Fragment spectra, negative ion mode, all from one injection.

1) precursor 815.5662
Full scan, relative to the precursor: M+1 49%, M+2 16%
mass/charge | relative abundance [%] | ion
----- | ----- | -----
407.2785 | 100 | C24H39O5-
408.2823 | 5 | 
Interpretation: Ion formula C48H79O10-; adduct and structure open. Likely class: Steroids and steroid derivatives. Estimated probability 0.98. RT = 4.9 min CE 30.

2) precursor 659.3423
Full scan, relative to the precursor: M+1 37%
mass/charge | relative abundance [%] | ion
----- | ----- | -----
85.0293 | 5 | C4H5O2-
103.0034 | 2 | 
113.0242 | 23 | C5H5O3-
175.0244 | 11 | C6H7O6-
483.3102 | 100 | C30H43O5- loss of C6H8O6
484.3162 | 5 | 
Interpretation: Likely formula C36H52O11 ([M-H]-, ion C36H51O11-). Estimated probability 0.88. RT = 4.8 min CE 30.

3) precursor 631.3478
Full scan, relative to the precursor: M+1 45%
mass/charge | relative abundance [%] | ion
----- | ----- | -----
85.0293 | 6 | C4H5O2-
95.0137 | 3 | 
99.0086 | 2 | 
103.0034 | 2 | 
113.0241 | 25 | C5H5O3-
175.0244 | 11 | C6H7O6-
455.3152 | 100 | C29H43O4- loss of C6H8O6
456.3196 | 6 | 
Interpretation: Likely formula C35H52O10 ([M-H]-, ion C35H51O10-). Estimated probability 0.89. RT = 4.8 min CE 30.

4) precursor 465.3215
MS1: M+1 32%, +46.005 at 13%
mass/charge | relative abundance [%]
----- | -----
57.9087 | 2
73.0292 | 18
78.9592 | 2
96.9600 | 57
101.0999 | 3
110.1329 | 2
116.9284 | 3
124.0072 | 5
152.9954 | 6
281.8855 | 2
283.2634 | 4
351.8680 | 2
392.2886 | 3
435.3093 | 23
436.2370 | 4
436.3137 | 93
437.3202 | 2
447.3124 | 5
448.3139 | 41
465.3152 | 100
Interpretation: Not annotated. RT = 4.9 min CE 30.

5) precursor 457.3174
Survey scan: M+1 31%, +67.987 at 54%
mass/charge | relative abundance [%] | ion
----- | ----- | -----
96.9599 | 2 | 
112.0878 | 3 | 
129.1033 | 3 | 
131.0823 | 51 | C5H11N2O2-
156.0779 | 8 | C6H10N3O2-
173.1040 | 98 | C6H13N4O2-
257.2274 | 3 | 
329.2159 | 3 | 
371.3064 | 3 | 
415.2213 | 2 | 
415.2956 | 94 | C25H39N2O3- loss of CH2N2
415.3678 | 2 | 
416.3014 | 5 | 
440.2894 | 10 | 
457.3186 | 100 | precursor
Interpretation: Likely formula C26H42N4O3 ([M-H]-, ion C26H41N4O3-). Estimated probability 0.98. RT = 5.0 min CE 30.

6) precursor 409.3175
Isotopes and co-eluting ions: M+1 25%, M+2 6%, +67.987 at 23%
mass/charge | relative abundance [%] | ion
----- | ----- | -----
78.9591 | 4 | 
96.0087 | 3 | 
96.9601 | 4 | 
99.0089 | 2 | 
113.0243 | 3 | C5H5O3-
116.9285 | 1 | 
131.0823 | 19 | C5H11N2O2-
152.9954 | 33 | 
156.0776 | 2 | 
173.1039 | 47 | C6H13N4O2-
228.9508 | 1 | 
233.1543 | 2 | 
267.1320 | 1 | 
282.2606 | 1 | 
323.3060 | 13 | C20H39N2O- loss of C2H2N2O2
348.2997 | 3 | 
367.2955 | 65 | C21H39N2O3- loss of CH2N2
368.3026 | 2 | 
384.1971 | 4 | 
392.2930 | 8 | 
409.3179 | 100 | precursor
Interpretation: Likely formula C22H42N4O3 ([M-H]-, ion C22H41N4O3-). Likely class: Carboxylic acids and derivatives. Estimated probability 0.91. RT = 5.0 min CE 30.

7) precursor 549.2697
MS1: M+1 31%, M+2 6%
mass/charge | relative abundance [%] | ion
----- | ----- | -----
59.0137 | 5 | C2H3O2-
71.0137 | 4 | 
75.0086 | 8 | C2H3O3-
85.0293 | 15 | C4H5O2-
87.0087 | 3 | 
95.0136 | 5 | C5H3O2-
99.0086 | 8 | C4H3O3-
103.0034 | 5 | C3H3O4-
113.0241 | 60 | C5H5O3-
115.0032 | 2 | 
117.0190 | 5 | C4H5O4-
129.0189 | 4 | 
149.0612 | 2 | 
157.0138 | 4 | 
175.0243 | 21 | C6H7O6-
373.2372 | 100 | C23H33O4- loss of C6H8O6
374.2408 | 4 | 
487.2673 | 8 | 
531.2607 | 3 | 
549.2658 | 21 | precursor
Interpretation: Ion formula C29H41O10-; adduct and structure open. Estimated probability 1.00. RT = 5.0 min CE 30.

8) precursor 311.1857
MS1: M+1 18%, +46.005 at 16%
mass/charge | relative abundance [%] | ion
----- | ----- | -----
80.9649 | 4 | 
157.0870 | 2 | 
249.1869 | 3 | 
267.1960 | 100 | C16H27O3- loss of CO2
293.1749 | 34 | C17H25O4- loss of H2O
293.2123 | 10 | 
Interpretation: Likely formula C17H28O5 ([M-H]-, ion C17H27O5-). Estimated probability 0.98. RT = 4.9 min CE 30.
Possible structures for C17H28O5 [M-H]- (probability): 11-(2-hydroxy-3,4-dimethyl-5-oxofuran-2-yl)undecanoic acid, CC1=C(C)C(O)(CCCCCCCCCCC(=O)O)OC1=O: 0.35 | other: 0.65

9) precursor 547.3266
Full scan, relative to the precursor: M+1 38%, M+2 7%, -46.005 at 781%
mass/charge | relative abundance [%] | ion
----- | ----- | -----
80.9650 | 4 | 
96.9599 | 16 | 
116.9282 | 4 | 
152.9956 | 4 | 
171.0057 | 4 | 
231.7681 | 3 | 
289.1269 | 4 | 
296.1096 | 22 | 
297.1176 | 45 | 
501.3215 | 100 | C30H45O6- loss of CH2O2
502.3246 | 5 | 
Interpretation: Ion formula C31H47O8-; adduct and structure open. Estimated probability 0.95. RT = 4.8 min CE 30.

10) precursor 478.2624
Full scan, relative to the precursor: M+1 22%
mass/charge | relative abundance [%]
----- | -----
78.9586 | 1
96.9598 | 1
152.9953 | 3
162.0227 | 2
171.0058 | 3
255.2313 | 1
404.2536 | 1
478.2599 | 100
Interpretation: No confident match or formula. RT = 4.9 min CE 30.

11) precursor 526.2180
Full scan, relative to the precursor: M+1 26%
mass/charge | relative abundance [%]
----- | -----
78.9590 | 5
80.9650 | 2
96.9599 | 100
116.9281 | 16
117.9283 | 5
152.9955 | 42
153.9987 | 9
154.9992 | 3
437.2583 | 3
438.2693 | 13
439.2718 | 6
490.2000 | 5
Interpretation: Unassigned. RT = 4.9 min CE 30.

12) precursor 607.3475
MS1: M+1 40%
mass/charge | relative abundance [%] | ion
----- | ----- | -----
71.0139 | 2 | C3H3O2-
72.9934 | 1 | 
75.0086 | 6 | C2H3O3-
80.9652 | 1 | 
85.0293 | 7 | C4H5O2-
87.0089 | 1 | 
95.0138 | 2 | C5H3O2-
99.0087 | 2 | C4H3O3-
100.9336 | 2 | 
103.0039 | 3 | C3H3O4-
113.0241 | 26 | C5H5O3-
116.9284 | 2 | 
117.0194 | 2 | C4H5O4-
129.0192 | 2 | C5H5O4-
152.9961 | 2 | 
157.0140 | 1 | C6H5O5-
175.0243 | 10 | C6H7O6-
193.0351 | 1 | 
210.0938 | 1 | 
289.1204 | 1 | 
297.1151 | 1 | 
431.3160 | 35 | C27H43O4- loss of C6H8O6
432.3196 | 2 | 
450.2271 | 1 | 
492.2406 | 1 | 
527.2554 | 1 | 
589.3328 | 2 | 
607.3479 | 100 | precursor
Interpretation: Ion formula probably C33H51O10-. Estimated probability 0.74. RT = 4.9 min CE 30.

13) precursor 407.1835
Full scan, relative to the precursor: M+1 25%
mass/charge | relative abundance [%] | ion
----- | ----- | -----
61.0215 | 3 | 
75.0087 | 16 | C2H3O3-
78.9591 | 7 | CClO2-
80.9650 | 14 | 
85.0293 | 10 | C4H5O2-
96.9333 | 4 | 
96.9599 | 4 | 
113.0244 | 13 | C5H5O3-
156.9169 | 4 | 
204.1876 | 4 | 
221.0845 | 7 | 
231.1390 | 6 | 
272.9146 | 4 | 
352.6861 | 4 | 
365.2802 | 6 | 
371.2063 | 100 | C19H31O7- loss of HCl
Interpretation: Likely formula C19H32O7 ([M+Cl]-, ion C19H32ClO7-). This ion alone may not settle the call. Estimated probability 0.91. RT = 4.9 min CE 30.

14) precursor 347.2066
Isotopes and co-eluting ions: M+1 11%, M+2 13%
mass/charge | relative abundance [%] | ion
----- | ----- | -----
57.0345 | 4 | C3H5O-
59.0137 | 3 | C2H3O2-
70.9613 | 1 | 
71.0138 | 4 | C3H3O2-
75.0086 | 43 | C2H3O3-
85.0294 | 29 | C4H5O2-
95.0137 | 4 | C5H3O2-
96.9599 | 2 | 
97.1031 | 1 | 
100.9333 | 6 | 
112.0161 | 2 | 
113.0241 | 22 | C5H5O3-
116.9284 | 11 | 
117.9277 | 1 | 
129.0190 | 3 | C5H5O4-
132.0059 | 2 | 
157.0140 | 3 | C6H5O5- loss of C11H26O2
164.8955 | 2 | 
180.8908 | 5 | 
210.8201 | 1 | 
287.1861 | 5 | C15H27O5- loss of C2H4O2
329.1961 | 6 | C17H29O6- loss of H2O
329.2473 | 1 | 
347.2065 | 100 | precursor
Interpretation: Ion formula C17H31O7-; adduct and structure open. Estimated probability 1.00. RT = 4.9 min CE 30.

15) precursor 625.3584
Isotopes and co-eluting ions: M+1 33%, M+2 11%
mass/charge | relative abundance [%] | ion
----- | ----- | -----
85.0294 | 7 | C4H5O2-
95.0135 | 2 | 
99.0085 | 2 | 
103.0032 | 4 | 
113.0242 | 37 | C5H5O3-
116.9283 | 12 | 
175.0244 | 21 | C6H7O6-
180.8897 | 3 | 
184.9542 | 2 | 
193.0350 | 3 | 
256.9394 | 2 | 
401.3055 | 4 | 
431.1513 | 4 | 
449.1606 | 2 | 
449.3259 | 100 | C27H45O5- loss of C6H8O6
450.3311 | 7 | 
545.2247 | 2 | 
625.3621 | 8 | precursor
Interpretation: Ion formula C33H53O11-; adduct and structure open. Likely class: Steroids and steroid derivatives. Estimated probability 0.98. RT = 5.0 min CE 30.

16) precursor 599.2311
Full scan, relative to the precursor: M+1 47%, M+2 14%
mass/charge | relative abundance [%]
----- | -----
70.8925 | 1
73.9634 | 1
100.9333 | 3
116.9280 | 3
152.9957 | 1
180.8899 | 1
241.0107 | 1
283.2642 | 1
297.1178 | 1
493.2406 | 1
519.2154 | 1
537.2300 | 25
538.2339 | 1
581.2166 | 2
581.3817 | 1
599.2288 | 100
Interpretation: Unassigned. RT = 5.1 min CE 30.

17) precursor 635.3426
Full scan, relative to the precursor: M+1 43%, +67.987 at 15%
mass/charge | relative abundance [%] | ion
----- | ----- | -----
71.0136 | 4 | C3H3O2-
75.0087 | 7 | C2H3O3-
85.0292 | 11 | C4H5O2-
95.0133 | 4 | C5H3O2-
99.0087 | 7 | C4H3O3-
103.0033 | 5 | C3H3O4-
113.0242 | 53 | C5H5O3-
115.0035 | 2 | C4H3O4-
116.9285 | 11 | 
117.0190 | 4 | C4H5O4-
129.0185 | 3 | C5H5O4-
149.0598 | 4 | C9H9O2-
152.9958 | 2 | 
157.0137 | 3 | C6H5O5-
171.0055 | 2 | 
175.0247 | 20 | C6H7O6-
193.0345 | 2 | 
198.9323 | 2 | 
415.3196 | 3 | C27H43O3-
458.3011 | 2 | 
459.2313 | 2 | 
459.3095 | 53 | C28H43O5- loss of C6H8O6
460.3115 | 4 | 
510.2482 | 3 | 
555.3151 | 15 | C29H47O10- loss of C5H4O
556.3297 | 14 | 
617.3328 | 7 | C34H49O10- loss of H2O
635.3447 | 100 | precursor
Interpretation: Ion formula C34H51O11-; adduct and structure open. Estimated probability 0.91. RT = 4.9 min CE 30.

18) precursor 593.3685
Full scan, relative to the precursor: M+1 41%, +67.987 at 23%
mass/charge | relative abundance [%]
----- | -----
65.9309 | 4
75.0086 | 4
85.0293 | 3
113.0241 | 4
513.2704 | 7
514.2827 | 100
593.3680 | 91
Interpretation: Unknown. RT = 4.9 min CE 30.

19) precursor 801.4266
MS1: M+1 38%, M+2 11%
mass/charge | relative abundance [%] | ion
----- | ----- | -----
83.9375 | 4 | 
89.0242 | 3 | 
101.0241 | 6 | C4H5O3-
113.0243 | 3 | 
119.0347 | 4 | 
161.0454 | 7 | C6H9O5-
179.0556 | 2 | 
593.3685 | 43 | C33H53O9-
755.4204 | 100 | C39H63O14- loss of CH2O2
756.4247 | 7 | 
Interpretation: Ion formula C40H65O16-; adduct and structure open. Likely class: Steroids and steroid derivatives. Estimated probability 0.97. RT = 4.9 min CE 30.

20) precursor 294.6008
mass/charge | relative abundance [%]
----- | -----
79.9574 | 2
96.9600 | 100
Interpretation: Not annotated. RT = 4.9 min CE 30.

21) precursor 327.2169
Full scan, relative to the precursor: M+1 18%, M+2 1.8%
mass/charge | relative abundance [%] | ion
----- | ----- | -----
155.1077 | 1 | 
165.0546 | 1 | 
171.1019 | 1 | 
197.1172 | 1 | 
227.1290 | 2 | C12H19O4- loss of C6H12O
247.2063 | 8 | C17H27O- loss of CH4O4
265.2167 | 11 | C17H29O2- loss of CH2O3
283.2289 | 1 | 
291.1958 | 4 | C18H27O3- loss of 2 H2O
309.2063 | 36 | C18H29O4- loss of H2O
327.2167 | 100 | precursor
Interpretation: Likely formula C18H32O5 ([M-H]-, ion C18H31O5-). Estimated probability 0.99. RT = 5.0 min CE 30.

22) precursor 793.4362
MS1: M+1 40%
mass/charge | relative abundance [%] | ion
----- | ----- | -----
85.0293 | 1 | C4H5O2-
89.0242 | 1 | C3H5O3-
99.0086 | 1 | C4H3O3-
101.0242 | 1 | C4H5O3-
113.0242 | 1 | C5H5O3-
119.0346 | 1 | C4H7O4-
139.0034 | 1 | 
157.0140 | 1 | C6H5O5-
161.0451 | 1 | C6H9O5-
179.0560 | 1 | C6H11O6-
613.3735 | 2 | C36H53O8- loss of C6H12O6
793.4348 | 100 | precursor
Interpretation: Ion formula C42H65O14-; adduct and structure open. Estimated probability 0.98. RT = 4.9 min CE 30.

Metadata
Sample origin: Mus musculus
Instrument: Thermo Orbitrap Exploris 120
Sample metadata: time: 8 weeks; extract: 80% methanol-water; treatment: sodium fluoride (gavage); dose: 12 mg/kg; material: ileal contents; strain: C57BL/6J
Study: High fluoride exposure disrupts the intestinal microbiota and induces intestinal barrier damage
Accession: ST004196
